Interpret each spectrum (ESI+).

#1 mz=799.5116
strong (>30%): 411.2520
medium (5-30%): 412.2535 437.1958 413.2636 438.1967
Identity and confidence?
Ion formula C48H72NaO8+; adduct and structure open. Class: Steroids and steroid derivatives. Observed at 352 s.
Annotated peaks: 411.2520: C24H36NaO4+

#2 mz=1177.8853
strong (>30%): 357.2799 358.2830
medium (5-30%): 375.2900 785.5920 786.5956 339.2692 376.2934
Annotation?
Unknown. Observed at 366 s.

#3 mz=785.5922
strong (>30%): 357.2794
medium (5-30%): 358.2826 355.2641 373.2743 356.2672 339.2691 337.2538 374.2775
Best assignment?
Ion formula C48H81O8+; adduct and structure open. Observed at 367 s.
Annotated peaks: 337.2538: C24H33O+ | 339.2691: C24H35O+ | 355.2641: C24H35O2+ | 357.2794: C24H37O2+ | 373.2743: C24H37O3+

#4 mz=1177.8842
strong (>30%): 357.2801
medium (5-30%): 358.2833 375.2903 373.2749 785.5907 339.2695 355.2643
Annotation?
No annotation. Observed at 368 s.

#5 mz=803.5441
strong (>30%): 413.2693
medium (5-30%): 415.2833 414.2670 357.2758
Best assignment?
Ion formula C48H76NaO8+; adduct and structure open. Observed at 370 s.
Annotated peaks: 415.2833: C24H40NaO4+

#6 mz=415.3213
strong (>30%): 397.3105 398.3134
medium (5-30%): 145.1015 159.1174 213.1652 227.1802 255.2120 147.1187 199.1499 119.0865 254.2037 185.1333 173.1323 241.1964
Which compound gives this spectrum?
Putatively trihydroxycholestanoic acid (C27H46O5, [M+H-2H2O]+): C1C(O)C2C(CC(O)C3(C)C(C(C)CCCC(C)C(=O)O)CCC23)C2(C)CCC(O)CC12 Regioisomers cannot be ruled out by MS2. Belongs to Lipids and lipid-like molecules > Steroids and steroid derivatives. Observed at 372 s.
Annotated peaks: 119.0865: C9H11+ | 145.1015: C11H13+ | 159.1174: C12H15+ | 173.1323: C13H17+ | 185.1333: C14H17+ | 213.1652: C16H21+ | 227.1802: C17H23+ loss of C10H20O3 | 241.1964: C18H25+ loss of C9H18O3 | 254.2037: C19H26+• | 255.2120: C19H27+ loss of C8H16O3 | 397.3105: C27H41O2+ loss of H2O

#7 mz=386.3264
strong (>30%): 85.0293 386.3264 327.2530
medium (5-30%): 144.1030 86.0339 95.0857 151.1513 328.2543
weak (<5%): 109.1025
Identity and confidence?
acylcarnitine; CAR 15:0; C22H43NO4; [M+H]+. Branching and the place of the chain on the backbone are not determined. Observed at 375 s.
Annotated peaks: 85.0293: C4H5O2+ | 95.0857: C7H11+ | 109.1025: C8H13+ | 144.1030: C7H14NO2+ | 327.2530: C19H35O4+ loss of C3H9N | 386.3264: precursor

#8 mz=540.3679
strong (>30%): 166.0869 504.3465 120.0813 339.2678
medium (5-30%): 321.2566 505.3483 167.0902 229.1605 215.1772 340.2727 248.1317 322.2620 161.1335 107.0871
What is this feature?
Neutral formula C33H49NO5 ([M+H]+); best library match Phe-DCA, SMILES CC(CCC(=O)NC(Cc1ccccc1)C(=O)O)C1CCC2C3CCC4CC(O)CCC4(C)C3CC(O)C12C. Could also be Phenylalanine conjugated chenodeoxycholic acid (CC(CCC(=O)NC(Cc1ccccc1)C(=O)O)C1CCC2C3C(O)CC4CC(O)CCC4(C)C3CCC12C). Observed at 384 s.
Annotated peaks: 120.0813: C8H10N+ | 161.1335: C12H17+ | 166.0869: C9H12NO2+

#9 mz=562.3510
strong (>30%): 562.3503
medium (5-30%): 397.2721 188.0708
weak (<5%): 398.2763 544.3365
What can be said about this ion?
Phe-DCA, CC(CCC(=O)NC(Cc1ccccc1)C(=O)O)C1CCC2C3CCC4CC(O)CCC4(C)C3CC(O)C12C or a close isomer (C33H49NO5, [M+Na]+). Class: Steroids and steroid derivatives. Observed at 384 s.
Ranked candidates for C33H49NO5 [M+Na]+: Phe-DCA, CC(CCC(=O)NC(Cc1ccccc1)C(=O)O)C1CCC2C3CCC4CC(O)CCC4(C)C3CC(O)C12C: 48% | Phenylalanine conjugated chenodeoxycholic acid, CC(CCC(=O)NC(Cc1ccccc1)C(=O)O)C1CCC2C3C(O)CC4CC(O)CCC4(C)C3CCC12C: 6% | CC(CCC(=O)NC(Cc1ccccc1)C(=O)O)C1CCC2C3C(O)CC4CCCCC4(C)C3CC(O)C12C (in silico): 4% | something else: 42%
Annotated peaks: 188.0708: C11H10NO2+ | 397.2721: C24H38NaO3+ loss of C9H11NO2 | 562.3503: precursor

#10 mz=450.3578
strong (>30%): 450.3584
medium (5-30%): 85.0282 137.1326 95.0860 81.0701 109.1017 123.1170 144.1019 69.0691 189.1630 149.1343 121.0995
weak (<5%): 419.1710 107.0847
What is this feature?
Ion formula C27H48NO4+; adduct and structure open. Class: Prenol lipids. Observed at 400 s.
Annotated peaks: 81.0701: C6H9+ | 85.0282: C4H5O2+ | 95.0860: C7H11+ | 109.1017: C8H13+ | 123.1170: C9H15+ | 137.1326: C10H17+ | 144.1019: C7H14NO2+ | 450.3584: precursor

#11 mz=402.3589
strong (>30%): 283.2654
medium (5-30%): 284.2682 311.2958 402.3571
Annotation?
Ion formula C23H48NO4+; adduct and structure open. Observed at 409 s.
Annotated peaks: 283.2654: C18H35O2+ loss of C5H13NO2 | 311.2958: C20H39O2+ loss of C3H9NO2 | 402.3571: precursor

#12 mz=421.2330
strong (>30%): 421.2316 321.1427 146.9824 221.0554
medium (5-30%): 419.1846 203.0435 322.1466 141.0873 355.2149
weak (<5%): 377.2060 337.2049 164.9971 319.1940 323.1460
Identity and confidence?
[M+Na]+ of Tri(butoxyethyl)phosphate (C18H39O7P); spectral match. CCCCOCCOP(=O)(OCCOCCCC)OCCOCCCC. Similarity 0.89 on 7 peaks. Observed at 413 s.
Annotated peaks: 146.9824: C2H5NaO4P+ | 221.0554: C6H15NaO5P+ | 421.2316: precursor

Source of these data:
Source: Acinonyx jubatus
MS platform: maXis
Sample metadata: treatment: pre-transition diet; health: healthy; material: feces
Data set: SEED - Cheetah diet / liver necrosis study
